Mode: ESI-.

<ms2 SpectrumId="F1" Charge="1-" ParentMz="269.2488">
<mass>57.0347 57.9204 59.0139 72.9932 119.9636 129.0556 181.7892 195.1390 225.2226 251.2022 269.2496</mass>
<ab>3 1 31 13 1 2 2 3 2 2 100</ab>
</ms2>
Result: Ion formula C17H33O2-; adduct and structure open. Possibly formed in the source. Retention 52 s. Energy setting: 77.
Peaks: m/z 57.0347 C3H5O-; m/z 59.0139 C2H3O2-; m/z 225.2226 C15H29O- loss of C2H4O; m/z 269.2496 C17H33O2- precursor

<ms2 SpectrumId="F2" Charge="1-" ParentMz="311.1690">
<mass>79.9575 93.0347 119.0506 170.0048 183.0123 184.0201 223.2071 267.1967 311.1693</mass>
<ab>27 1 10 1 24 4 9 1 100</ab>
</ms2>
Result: Ion C17H27O3S-, likely [M-H]- of C17H28O3S; structure open. Retention 52 s. Energy setting: 77.
Peaks: m/z 93.0347 C6H5O-; m/z 119.0506 C8H7O-; m/z 183.0123 C8H7O3S-; m/z 184.0201 C8H8O3S-•; m/z 223.2071 C15H27O- loss of C2O2S; m/z 267.1967 C16H27O3- loss of CS; m/z 311.1693 C17H27O3S- precursor
Chance of each structure for C17H28O3S [M-H]-: 4-undecan-3-ylbenzenesulfonic acid, CCCCCCCCC(CC)c1ccc(S(=O)(=O)O)cc1, p=8%; 4-undecan-2-ylbenzenesulfonic acid, CCCCCCCCCC(C)c1ccc(S(=O)(=O)O)cc1, p=8%; not listed, p=84%

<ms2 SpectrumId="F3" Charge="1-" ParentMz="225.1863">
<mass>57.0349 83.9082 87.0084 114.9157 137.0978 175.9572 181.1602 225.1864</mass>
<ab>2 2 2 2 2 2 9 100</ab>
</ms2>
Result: Ion formula C14H25O2-; adduct and structure open. Possibly formed in the source. Retention 52 s. Energy setting: 77.
Peaks: m/z 57.0349 C3H5O-; m/z 137.0978 C9H13O- loss of C5H12O; m/z 181.1602 C12H21O- loss of C2H4O; m/z 225.1864 C14H25O2- precursor

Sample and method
Organism: Escherichia coli
Mass spectrometer: Thermo Orbitrap Exploris 240
Material: bacterial cell pellet
Time: 0 h
Dose: 4x MIC
Strain: clinical isolate
Data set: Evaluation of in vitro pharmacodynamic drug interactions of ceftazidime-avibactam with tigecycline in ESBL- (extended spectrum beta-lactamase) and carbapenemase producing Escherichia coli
